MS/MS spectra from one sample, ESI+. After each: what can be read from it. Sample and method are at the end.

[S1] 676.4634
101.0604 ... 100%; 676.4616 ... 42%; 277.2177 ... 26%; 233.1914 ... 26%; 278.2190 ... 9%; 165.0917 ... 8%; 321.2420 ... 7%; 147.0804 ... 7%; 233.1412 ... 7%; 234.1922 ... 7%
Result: Ion C35H66NO11+, likely [M+NH4]+ of C35H62O11; structure open. Confidence 0.98. Eluted at 7.4 min.
Structure candidates for C35H62O11 [M+NH4]+, most likely first: 0.11 CCC(=O)OCCOCCOCCOCCOCCOCCOCCOCCOCCOc1ccc(C(C)(C)CC(C)(C)C)cc1 (in silico) | 0.89 something else
Peak assignments: 101.0604 C5H9O2+ | 147.0804 C10H11O+ | 165.0917 C10H13O2+ | 233.1914 C16H25O+ | 277.2177 C18H29O2+ | 321.2420 C20H33O3+ | 676.4616 C35H66NO11+ precursor

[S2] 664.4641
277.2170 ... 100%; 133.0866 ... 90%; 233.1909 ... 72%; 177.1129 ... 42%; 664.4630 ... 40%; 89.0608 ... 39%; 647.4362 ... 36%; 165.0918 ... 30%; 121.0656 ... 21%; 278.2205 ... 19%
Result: Ion C34H66NO11+, likely [M+NH4]+ of C34H62O11; structure open. Confidence 0.95. Eluted at 6.7 min.
Structure candidates for C34H62O11 [M+NH4]+, most likely first: 0.47 Oxtoxynol-10, CC(C)(C)CC(C)(C)c1ccc(OCCOCCOCCOCCOCCOCCOCCOCCOCCOCCO)cc1 | 0.09 CCCCCCCCc1ccc(OCCOCCOCCOCCOCCOCCOCCOCCOCCOCCO)cc1 | 0.03 CCCCCC(C)(C)c1ccc(OCCOCCOCCOCCOCCOCCOCCOCCOCCOCCO)cc1 | 0.41 something else
Peak assignments: 89.0608 C4H9O2+ | 121.0656 C8H9O+ | 133.0866 C6H13O3+ | 165.0918 C10H13O2+ | 177.1129 C8H17O4+ | 233.1909 C16H25O+ | 277.2170 C18H29O2+ | 647.4362 C34H63O11+ (NH3 lost) | 664.4630 C34H66NO11+ precursor

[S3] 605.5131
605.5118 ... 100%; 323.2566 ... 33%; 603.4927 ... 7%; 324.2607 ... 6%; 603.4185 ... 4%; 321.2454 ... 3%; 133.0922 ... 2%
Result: Ion C36H70NaO5+, likely [M+Na]+ of C36H70O5; structure open. Likely class: Fatty Acyls. This ion alone may not settle the call. Confidence 0.91. Eluted at 10.2 min.
Peak assignments: 323.2566 C18H36NaO3+ | 605.5118 C36H70NaO5+ precursor

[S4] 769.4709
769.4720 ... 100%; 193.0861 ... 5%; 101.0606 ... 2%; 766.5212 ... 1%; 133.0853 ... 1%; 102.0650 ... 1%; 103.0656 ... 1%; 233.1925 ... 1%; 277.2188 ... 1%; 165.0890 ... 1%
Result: Ion C39H70NaO13+, likely [M+Na]+ of C39H70O13; structure open. This ion alone may not settle the call. Confidence 0.92. Eluted at 7.4 min.
Peak assignments: 101.0606 C5H9O2+ | 165.0890 C8H14NaO2+ | 193.0861 C11H13O3+ | 769.4720 C39H70NaO13+ precursor

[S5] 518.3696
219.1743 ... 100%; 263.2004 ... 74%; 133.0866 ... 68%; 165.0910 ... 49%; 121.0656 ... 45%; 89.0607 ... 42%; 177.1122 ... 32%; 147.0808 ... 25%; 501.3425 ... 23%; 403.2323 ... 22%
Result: Ion C27H52NO8+, likely [M+NH4]+ of C27H48O8; structure open. Confidence 0.99. Eluted at 6.4 min.
Peak assignments: 121.0656 C8H9O+ | 147.0808 C10H11O+ | 165.0910 C10H13O2+ | 219.1743 C15H23O+ | 263.2004 C17H27O2+ | 403.2323 C20H35O8+ | 501.3425 C27H49O8+ (NH3 lost)

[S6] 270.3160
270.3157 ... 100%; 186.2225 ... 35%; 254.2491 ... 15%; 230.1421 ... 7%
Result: The ion is C18H40N+. Confidence 0.99. Eluted at 10.5 min.
Peak assignments: 186.2225 C12H28N+ (C6H12 lost) | 270.3157 C18H40N+ precursor

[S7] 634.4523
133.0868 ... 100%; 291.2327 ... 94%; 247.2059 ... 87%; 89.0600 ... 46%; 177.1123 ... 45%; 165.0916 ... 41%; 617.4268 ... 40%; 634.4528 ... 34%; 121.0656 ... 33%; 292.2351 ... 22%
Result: Level 3: C33H60O10 | [M+NH4]+ | Nonoxynol-9 or isomer | CCCCCCCCCc1ccc(OCCOCCOCCOCCOCCOCCOCCOCCOCCO)cc1. Eluted at 6.9 min.
Peak assignments: 89.0600 C4H9O2+ | 121.0656 C8H9O+ | 133.0868 C6H13O3+ | 165.0916 C10H13O2+ | 177.1123 C8H17O4+ | 247.2059 C17H27O+ | 291.2327 C19H31O2+ | 617.4268 C33H61O10+ (NH3 lost) | 634.4528 C33H64NO10+ precursor

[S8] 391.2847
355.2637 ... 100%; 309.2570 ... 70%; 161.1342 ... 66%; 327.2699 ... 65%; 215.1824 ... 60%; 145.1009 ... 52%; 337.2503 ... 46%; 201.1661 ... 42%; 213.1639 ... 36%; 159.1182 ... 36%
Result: 12-Ketolithocholic acid, C24H38O4, [M+H]+, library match (level 2). SMILES CC(CCC(=O)O)C1CCC2C3CCC4CC(O)CCC4(C)C3CC(=O)C12C. Eluted at 5.5 min.
Peak assignments: 145.1009 C11H13+ | 159.1182 C12H15+ | 213.1639 C16H21+ | 327.2699 C23H35O+ (CH2O2 + H2O lost) | 355.2637 C24H35O2+ (2 H2O lost)

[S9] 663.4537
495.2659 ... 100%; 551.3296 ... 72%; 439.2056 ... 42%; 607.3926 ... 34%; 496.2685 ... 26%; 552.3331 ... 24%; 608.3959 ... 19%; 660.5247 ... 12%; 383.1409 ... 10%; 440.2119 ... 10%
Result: Level 2: Tris(2,4-di-tert-butylphenyl)phosphate | C42H63O4P | [M+H]+ | CC(C)(C)c1ccc(OP(=O)(Oc2ccc(C(C)(C)C)cc2C(C)(C)C)Oc2ccc(C(C)(C)C)cc2C(C)(C)C)c(C(C)(C)C)c1. Eluted at 10.9 min.
Peak assignments: 383.1409 C22H24O4P+ | 439.2056 C26H32O4P+ | 495.2659 C30H40O4P+ | 551.3296 C34H48O4P+ | 607.3926 C38H56O4P+ (C4H8 lost)

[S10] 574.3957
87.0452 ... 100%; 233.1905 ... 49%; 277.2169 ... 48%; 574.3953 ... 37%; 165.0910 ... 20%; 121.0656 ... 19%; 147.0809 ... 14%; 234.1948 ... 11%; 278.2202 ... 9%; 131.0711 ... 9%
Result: Ion C30H56NO9+, likely [M+NH4]+ of C30H52O9; structure open. Confidence 0.99. Eluted at 7.2 min.
Structure candidates for C30H52O9 [M+NH4]+, most likely first: 0.18 CC(=O)OCCOCCOCCOCCOCCOCCOCCOc1ccc(C(C)(C)CC(C)(C)C)cc1 (in silico) | 0.17 CCCCCCCCc1ccc(OCCOCCOCCOCCOCCOCCOCCOC(C)=O)cc1 | 0.04 CCCCCCCCc1ccc(OCCOCCOCCOCCOCCOCCOCCOCC=O)cc1 | 0.61 something else
Peak assignments: 87.0452 C4H7O2+ | 121.0656 C8H9O+ | 131.0711 C6H11O3+ | 147.0809 C10H11O+ | 165.0910 C10H13O2+ | 233.1905 C16H25O+ | 277.2169 C18H29O2+ | 574.3953 C30H56NO9+ precursor

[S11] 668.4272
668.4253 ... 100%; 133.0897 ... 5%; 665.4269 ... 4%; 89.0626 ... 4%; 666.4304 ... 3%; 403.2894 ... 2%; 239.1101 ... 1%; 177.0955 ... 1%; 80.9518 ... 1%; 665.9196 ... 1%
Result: No annotation. Eluted at 8.0 min.

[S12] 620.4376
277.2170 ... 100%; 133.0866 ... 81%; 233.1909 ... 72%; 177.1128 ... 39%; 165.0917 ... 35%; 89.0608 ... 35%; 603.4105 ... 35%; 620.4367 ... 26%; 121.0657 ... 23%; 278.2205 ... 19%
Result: Ion C32H62NO10+, likely [M+NH4]+ of C32H58O10; structure open. Confidence 0.97. Eluted at 6.7 min.
Structure candidates for C32H58O10 [M+NH4]+, most likely first: 0.44 Igepal CA, CC(C)(C)CC(C)(C)c1ccc(OCCOCCOCCOCCOCCOCCOCCOCCOCCO)cc1 | 0.14 CCCCCCCCc1ccc(OCCOCCOCCOCCOCCOCCOCCOCCOCCO)cc1 | 0.42 something else
Peak assignments: 89.0608 C4H9O2+ | 121.0657 C8H9O+ | 133.0866 C6H13O3+ | 165.0917 C10H13O2+ | 177.1128 C8H17O4+ | 233.1909 C16H25O+ | 277.2170 C18H29O2+ | 603.4105 C32H59O10+ (NH3 lost) | 620.4367 C32H62NO10+ precursor

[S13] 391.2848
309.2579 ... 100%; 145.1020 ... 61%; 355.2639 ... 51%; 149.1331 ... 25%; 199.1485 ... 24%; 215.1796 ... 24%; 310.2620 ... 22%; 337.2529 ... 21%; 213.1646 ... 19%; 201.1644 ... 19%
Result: Level 2: 12-Ketolithocholic acid | C24H38O4 | [M+H]+ | C12CCC(C(C)CCC(=O)O)C1(C)C(=O)CC1C2CCC2CC(O)CCC21C. Eluted at 5.6 min.
Peak assignments: 145.1020 C11H13+ | 149.1331 C11H17+ | 199.1485 C15H19+ | 201.1644 C15H21+ | 213.1646 C16H21+ | 215.1796 C16H23+ | 309.2579 C23H33+ (CH6O4 lost) | 337.2529 C24H33O+ (3 H2O lost) | 355.2639 C24H35O2+ (2 H2O lost)

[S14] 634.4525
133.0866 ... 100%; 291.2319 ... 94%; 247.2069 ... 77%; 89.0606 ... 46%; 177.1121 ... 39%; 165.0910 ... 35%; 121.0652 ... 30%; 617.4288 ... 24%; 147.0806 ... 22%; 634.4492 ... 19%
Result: Level 3: C33H60O10 | [M+NH4]+ | Nonoxynol-9 or isomer | CCCCCCCCCc1ccc(OCCOCCOCCOCCOCCOCCOCCOCCOCCO)cc1. Eluted at 7.0 min.
Peak assignments: 89.0606 C4H9O2+ | 121.0652 C8H9O+ | 133.0866 C6H13O3+ | 147.0806 C10H11O+ | 165.0910 C10H13O2+ | 177.1121 C8H17O4+ | 247.2069 C17H27O+ | 291.2319 C19H31O2+ | 617.4288 C33H61O10+ (NH3 lost) | 634.4492 C33H64NO10+ precursor

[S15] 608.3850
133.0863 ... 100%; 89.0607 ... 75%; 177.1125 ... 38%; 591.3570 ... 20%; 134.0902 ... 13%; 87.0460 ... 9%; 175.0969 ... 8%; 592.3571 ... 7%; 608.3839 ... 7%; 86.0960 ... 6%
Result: The ion is C26H58NO14+. Likely class: Organooxygen compounds. Confidence 1.00. Eluted at 3.4 min.
Peak assignments: 89.0607 C4H9O2+ | 133.0863 C6H13O3+ | 175.0969 C8H15O4+ | 177.1125 C8H17O4+ | 592.3571 C25H54NO14+ (CH4 lost) | 608.3839 C26H58NO14+ precursor

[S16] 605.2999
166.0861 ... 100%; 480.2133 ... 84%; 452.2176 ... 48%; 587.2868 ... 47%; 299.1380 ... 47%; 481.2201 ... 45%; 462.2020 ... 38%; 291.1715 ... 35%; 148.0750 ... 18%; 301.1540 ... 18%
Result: Ion C33H41N4O7+, likely [M+H]+ of C33H40N4O7; structure open. Confidence 0.97. Eluted at 4.7 min.
Peak assignments: 148.0750 C7H8N4+• | 166.0861 C9H12NO2+ | 291.1715 C16H23N2O3+ | 299.1380 C14H21NO6+• | 301.1540 C14H23NO6+• | 452.2176 C25H30N3O5+ | 462.2020 C26H28N3O5+ | 480.2133 C26H30N3O6+ | 481.2201 C26H31N3O6+• | 587.2868 C33H39N4O6+ (H2O lost)

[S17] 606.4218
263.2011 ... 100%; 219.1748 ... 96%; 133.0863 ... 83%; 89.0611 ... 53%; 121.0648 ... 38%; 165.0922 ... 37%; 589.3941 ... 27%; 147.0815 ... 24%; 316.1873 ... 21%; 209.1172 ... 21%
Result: Ion C31H60NO10+, likely [M+NH4]+ of C31H56O10; structure open. Confidence 0.97. Eluted at 6.4 min.
Structure candidates for C31H56O10 [M+NH4]+, most likely first: 0.11 CCCCCCCc1ccc(OCCOCCOCCOCCOCCOCCOCCOCCOCCO)cc1 (in silico) | 0.06 CC(C)CC(C)(C)c1ccc(OCCOCCOCCOCCOCCOCCOCCOCCOCCO)cc1 (in silico) | 0.83 something else
Peak assignments: 121.0648 C8H9O+ | 133.0863 C6H13O3+ | 147.0815 C10H11O+ | 165.0922 C10H13O2+ | 209.1172 C12H17O3+ | 219.1748 C15H23O+ | 263.2011 C17H27O2+ | 589.3941 C31H57O10+ (NH3 lost)

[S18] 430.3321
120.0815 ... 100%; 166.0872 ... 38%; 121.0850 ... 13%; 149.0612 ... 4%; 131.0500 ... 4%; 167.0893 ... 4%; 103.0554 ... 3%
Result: Ion C27H44NO3+, likely [M+H]+ of C27H43NO3; structure open. Likely class: Carboxylic acids and derivatives. Confidence 1.00. Eluted at 8.3 min.
Peak assignments: 120.0815 C8H10N+ | 166.0872 C9H12NO2+

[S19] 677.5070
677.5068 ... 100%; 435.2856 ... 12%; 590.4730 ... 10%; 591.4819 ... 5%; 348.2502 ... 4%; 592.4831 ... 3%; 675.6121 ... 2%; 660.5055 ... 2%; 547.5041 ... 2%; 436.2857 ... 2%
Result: Ion C37H70N2NaO7+, likely [M+Na]+ of C37H70N2O7; structure open. Confidence 0.95. Eluted at 10.0 min.
Structure candidates for C37H70N2O7 [M+Na]+, most likely first: 0.48 CC(C)CCCCCCCCCCCC(=O)OC(CCCCCCCCCCCC(C)C)CC(=O)NCC(=O)NC(CO)C(=O)O | 0.07 NAGlySer 15:0/17:0, CCCCCCCCCCCCCCC(=O)OC(CCCCCCCC)CCCCCCCC(=O)NCC(=O)NC(CO)C(=O)O | 0.05 CCCC(C)CCCCCCCCCC(CC(=O)NCC(=O)NC(CO)C(=O)O)OC(=O)CCCCCCCCCCCC(C)C | 0.40 something else
Peak assignments: 348.2502 C19H35NNaO3+ | 435.2856 C22H40N2NaO5+ | 547.5041 C31H67N2O5+ | 660.5055 C37H69N2NaO6+• | 677.5068 C37H70N2NaO7+ precursor

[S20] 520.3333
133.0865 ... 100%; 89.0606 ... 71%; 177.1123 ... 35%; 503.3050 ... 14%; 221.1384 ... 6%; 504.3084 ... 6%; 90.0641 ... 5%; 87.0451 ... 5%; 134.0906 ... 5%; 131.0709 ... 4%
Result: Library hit: undecaethylene glycol; C22H46O12; [M+NH4]+; OCCOCCOCCOCCOCCOCCOCCOCCOCCOCCOCCO. Eluted at 3.2 min.
Peak assignments: 87.0451 C4H7O2+ | 89.0606 C4H9O2+ | 131.0709 C6H11O3+ | 133.0865 C6H13O3+ | 177.1123 C8H17O4+ | 221.1384 C10H21O5+

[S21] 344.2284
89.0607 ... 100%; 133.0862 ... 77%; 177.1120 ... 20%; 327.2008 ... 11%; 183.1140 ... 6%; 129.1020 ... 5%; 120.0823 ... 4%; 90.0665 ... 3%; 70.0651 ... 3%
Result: Best structure, with high confidence: heptaethylene glycol, OCCOCCOCCOCCOCCOCCOCCO (C14H30O8, [M+NH4]+). Likely class: Organooxygen compounds. Confidence 0.95. Eluted at 2.7 min.
Structure candidates for C14H30O8 [M+NH4]+, most likely first: 0.95 heptaethylene glycol, OCCOCCOCCOCCOCCOCCOCCO | 0.05 something else
Peak assignments: 89.0607 C4H9O2+ | 133.0862 C6H13O3+ | 177.1120 C8H17O4+ | 327.2008 C14H31O8+ (NH3 lost)

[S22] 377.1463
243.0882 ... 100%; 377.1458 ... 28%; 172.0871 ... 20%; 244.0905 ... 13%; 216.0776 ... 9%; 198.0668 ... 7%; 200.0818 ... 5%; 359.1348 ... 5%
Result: Level 2: Riboflavin | C17H20N4O6 | [M+H]+ | Cc1cc2nc3c(=O)[nH]c(=O)nc-3n(CC(O)C(O)C(O)CO)c2cc1C. Eluted at 2.9 min.
Peak assignments: 172.0871 C10H10N3+ | 198.0668 C11H8N3O+ | 200.0818 C11H10N3O+ | 359.1348 C17H19N4O5+ (H2O lost) | 377.1458 C17H21N4O6+ precursor

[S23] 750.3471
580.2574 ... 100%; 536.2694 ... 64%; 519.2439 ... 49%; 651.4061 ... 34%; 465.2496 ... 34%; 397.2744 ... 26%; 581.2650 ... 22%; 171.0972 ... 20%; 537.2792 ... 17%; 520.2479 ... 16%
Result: Ion C38H52N7O5S2+, likely [M+H]+ of C38H51N7O5S2; structure open. Confidence 0.93. Eluted at 5.2 min.
Structure candidates for C38H51N7O5S2 [M+H]+, most likely first: 0.47 CC(C)c1nc(CN(C)C(=O)NC(CCNCCO)C(=O)NC(CCC(Cc2ccccc2)NC(=O)OCc2cncs2)Cc2ccccc2)cs1 | 0.53 something else

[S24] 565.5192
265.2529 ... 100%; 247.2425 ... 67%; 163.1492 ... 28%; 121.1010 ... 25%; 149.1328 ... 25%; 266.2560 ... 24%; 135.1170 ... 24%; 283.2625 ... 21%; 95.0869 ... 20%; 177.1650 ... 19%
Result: The ion is C36H69O4+. Confidence 1.00. Eluted at 8.4 min.
Peak assignments: 121.1010 C9H13+ | 135.1170 C10H15+ | 149.1328 C11H17+ | 163.1492 C12H19+ | 177.1650 C13H21+ | 247.2425 C18H31+ | 265.2529 C18H33O+

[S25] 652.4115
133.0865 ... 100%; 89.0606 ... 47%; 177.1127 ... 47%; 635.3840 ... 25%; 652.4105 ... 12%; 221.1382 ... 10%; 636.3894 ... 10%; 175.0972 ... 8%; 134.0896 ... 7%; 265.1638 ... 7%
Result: Formula C28H58O15, ion [M+NH4]+. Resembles HO-PEG14-OH (OCCOCCOCCOCCOCCOCCOCCOCCOCCOCCOCCOCCOCCOCCO) but not peak for peak; possibly an isomer. Eluted at 3.5 min.
Peak assignments: 89.0606 C4H9O2+ | 133.0865 C6H13O3+ | 175.0972 C8H15O4+ | 177.1127 C8H17O4+ | 221.1382 C10H21O5+ | 652.4105 C28H62NO15+ precursor

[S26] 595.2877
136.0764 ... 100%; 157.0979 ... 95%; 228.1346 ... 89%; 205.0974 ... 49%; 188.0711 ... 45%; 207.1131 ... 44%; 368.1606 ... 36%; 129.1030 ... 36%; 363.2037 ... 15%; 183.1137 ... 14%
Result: Ion C30H39N6O7+, likely [M+H]+ of C30H38N6O7; structure open. Confidence 0.99. Eluted at 3.5 min.
Peak assignments: 129.1030 C6H13N2O+ | 136.0764 C8H10NO+ | 157.0979 C7H13N2O2+ | 183.1137 C9H15N2O2+ | 188.0711 C11H10NO2+ | 205.0974 C11H13N2O2+ | 207.1131 C11H15N2O2+ | 228.1346 C10H18N3O3+ | 363.2037 C18H27N4O4+ | 368.1606 C20H22N3O4+

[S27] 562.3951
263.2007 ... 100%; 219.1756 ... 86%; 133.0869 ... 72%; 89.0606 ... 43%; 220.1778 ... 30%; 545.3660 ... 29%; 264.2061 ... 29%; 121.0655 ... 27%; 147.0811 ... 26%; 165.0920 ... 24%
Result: Ion C29H56NO9+, likely [M+NH4]+ of C29H52O9; structure open. Likely class: Benzene and substituted derivatives. Confidence 0.97. Eluted at 6.5 min.
Peak assignments: 89.0606 C4H9O2+ | 121.0655 C8H9O+ | 133.0869 C6H13O3+ | 147.0811 C10H11O+ | 165.0920 C10H13O2+ | 219.1756 C15H23O+ | 263.2007 C17H27O2+

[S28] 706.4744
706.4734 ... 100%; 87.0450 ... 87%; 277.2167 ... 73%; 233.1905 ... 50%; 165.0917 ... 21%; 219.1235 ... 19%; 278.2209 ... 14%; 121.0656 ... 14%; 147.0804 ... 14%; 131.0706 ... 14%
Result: Ion C36H68NO12+, likely [M+NH4]+ of C36H64O12; structure open. Confidence 0.98. Eluted at 7.1 min.
Structure candidates for C36H64O12 [M+NH4]+, most likely first: 0.20 CCCCCCCCc1ccc(OCCOCCOCCOCCOCCOCCOCCOCCOCCOCCOC(C)=O)cc1 | 0.13 CC(=O)OCCOCCOCCOCCOCCOCCOCCOCCOCCOCCOc1ccc(C(C)(C)CC(C)(C)C)cc1 (in silico) | 0.67 something else
Peak assignments: 87.0450 C4H7O2+ | 121.0656 C8H9O+ | 131.0706 C6H11O3+ | 147.0804 C10H11O+ | 165.0917 C10H13O2+ | 219.1235 C10H19O5+ | 233.1905 C16H25O+ | 277.2167 C18H29O2+ | 706.4734 C36H68NO12+ precursor

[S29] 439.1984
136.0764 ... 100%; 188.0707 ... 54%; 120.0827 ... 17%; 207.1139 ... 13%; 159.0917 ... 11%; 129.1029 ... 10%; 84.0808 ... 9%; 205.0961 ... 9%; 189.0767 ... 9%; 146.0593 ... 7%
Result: Ion C23H27N4O5+, likely [M+H]+ of C23H26N4O5; structure open. Confidence 0.97. Eluted at 3.2 min.
Structure candidates for C23H26N4O5 [M+H]+, most likely first: 0.44 CC(N)C(=O)NC(Cc1ccc(O)cc1)C(=O)NC(Cc1c[nH]c2ccccc12)C(=O)O | 0.56 something else
Peak assignments: 84.0808 C5H10N+ | 129.1029 C6H13N2O+ | 136.0764 C8H10NO+ | 159.0917 C10H11N2+ | 188.0707 C11H10NO2+ | 207.1139 C11H15N2O2+

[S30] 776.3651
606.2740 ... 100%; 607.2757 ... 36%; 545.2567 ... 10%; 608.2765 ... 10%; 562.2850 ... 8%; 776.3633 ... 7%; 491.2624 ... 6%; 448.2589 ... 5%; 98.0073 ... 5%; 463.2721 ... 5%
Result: Best structure, with high confidence: Cobicistat, CC(C)c1nc(CN(C)C(=O)NC(CCN2CCOCC2)C(=O)NC(CCC(Cc2ccccc2)NC(=O)OCc2cncs2)Cc2ccccc2)cs1 (C40H53N7O5S2, [M+H]+). Confidence 0.93. Eluted at 5.2 min.
Structure candidates for C40H53N7O5S2 [M+H]+, most likely first: 0.93 Cobicistat, CC(C)c1nc(CN(C)C(=O)NC(CCN2CCOCC2)C(=O)NC(CCC(Cc2ccccc2)NC(=O)OCc2cncs2)Cc2ccccc2)cs1 | 0.07 something else

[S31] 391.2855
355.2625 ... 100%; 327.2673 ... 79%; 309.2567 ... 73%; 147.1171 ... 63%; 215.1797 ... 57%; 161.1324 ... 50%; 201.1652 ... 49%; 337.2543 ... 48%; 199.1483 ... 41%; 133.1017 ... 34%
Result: 12-Ketolithocholic acid, C24H38O4, [M+H]+, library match (level 2). SMILES CC(CCC(=O)O)C1CCC2C3CCC4CC(O)CCC4(C)C3CC(=O)C12C. Eluted at 5.5 min.
Peak assignments: 133.1017 C10H13+ | 147.1171 C11H15+ | 161.1324 C12H17+ | 199.1483 C15H19+ | 201.1652 C15H21+ | 215.1797 C16H23+ | 337.2543 C24H33O+ (3 H2O lost) | 355.2625 C24H35O2+ (2 H2O lost)

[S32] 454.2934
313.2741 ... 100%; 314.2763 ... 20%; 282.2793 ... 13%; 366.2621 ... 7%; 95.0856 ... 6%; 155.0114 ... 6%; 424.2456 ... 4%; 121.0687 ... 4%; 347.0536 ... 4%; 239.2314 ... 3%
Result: Fragments are those of a lysophosphatidylethanolamine. Mass fits LPE 16:0, C21H44NO7P, as [M+H]+. Eluted at 6.5 min.
Peak assignments: 95.0856 C7H11+ | 155.0114 C3H8O5P+ | 282.2793 C18H36NO+ | 313.2741 C19H37O3+ | 424.2456 C19H39NO7P+ (C2H6 lost)

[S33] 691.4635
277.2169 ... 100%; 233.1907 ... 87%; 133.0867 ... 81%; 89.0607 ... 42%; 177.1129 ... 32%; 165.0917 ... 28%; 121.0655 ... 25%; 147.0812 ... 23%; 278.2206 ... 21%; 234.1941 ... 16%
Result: The ion is C36H67O12+. Confidence 0.92. Eluted at 6.6 min.
Peak assignments: 89.0607 C4H9O2+ | 121.0655 C8H9O+ | 133.0867 C6H13O3+ | 147.0812 C10H11O+ | 165.0917 C10H13O2+ | 177.1129 C8H17O4+ | 233.1907 C16H25O+ | 277.2169 C18H29O2+

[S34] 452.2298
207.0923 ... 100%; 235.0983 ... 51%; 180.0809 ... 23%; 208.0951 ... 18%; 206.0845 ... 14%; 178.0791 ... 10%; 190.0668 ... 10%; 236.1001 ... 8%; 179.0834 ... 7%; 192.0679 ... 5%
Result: C24H29N5O4, seen as [M+H]+. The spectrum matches Valeryl-4-hydroxyvalsartan, CC(O)CCC(=O)N(Cc1ccc(-c2ccccc2-c2nn[nH]n2)cc1)C(C(=O)O)C(C)C (MSI level 2). Eluted at 4.4 min.
Peak assignments: 178.0791 C14H10+• | 180.0809 C13H10N+ | 206.0845 C14H10N2+• | 207.0923 C14H11N2+

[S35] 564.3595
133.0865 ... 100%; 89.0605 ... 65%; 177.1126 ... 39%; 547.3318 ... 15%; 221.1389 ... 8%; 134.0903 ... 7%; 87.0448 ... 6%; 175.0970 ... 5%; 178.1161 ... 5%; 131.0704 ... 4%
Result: dodecaethylene glycol, C24H50O13, [M+NH4]+, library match (level 2). SMILES OCCOCCOCCOCCOCCOCCOCCOCCOCCOCCOCCOCCO. Eluted at 3.3 min.
Peak assignments: 87.0448 C4H7O2+ | 89.0605 C4H9O2+ | 131.0704 C6H11O3+ | 133.0865 C6H13O3+ | 175.0970 C8H15O4+ | 177.1126 C8H17O4+ | 221.1389 C10H21O5+ | 547.3318 C24H51O13+ (NH3 lost)

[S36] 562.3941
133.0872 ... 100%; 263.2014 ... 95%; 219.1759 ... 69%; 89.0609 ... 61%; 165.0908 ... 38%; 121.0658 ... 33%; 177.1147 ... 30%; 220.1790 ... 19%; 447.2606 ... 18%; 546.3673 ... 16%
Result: The ion is C29H56NO9+. Confidence 0.99. Eluted at 6.5 min.
Peak assignments: 89.0609 C4H9O2+ | 121.0658 C8H9O+ | 133.0872 C6H13O3+ | 165.0908 C10H13O2+ | 177.1147 C11H15NO+• | 219.1759 C15H23O+ | 263.2014 C17H27O2+ | 447.2606 C22H39O9+ | 546.3673 C28H52NO9+ (CH4 lost)

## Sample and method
Organism: Homo sapiens
Acquired on: maXis
Preparation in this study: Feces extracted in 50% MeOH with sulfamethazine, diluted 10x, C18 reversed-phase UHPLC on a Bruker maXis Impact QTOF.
Run details: method: C18 RP-UHPLC, Bruker maXis Impact; treatment: with buffer; clinical group: HIV infection with opioid and methamphetamine addiction; extract: 50% methanol; material: feces
Title: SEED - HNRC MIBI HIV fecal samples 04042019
Keywords: CMI, SEED, HIV, fecal, Human
MassIVE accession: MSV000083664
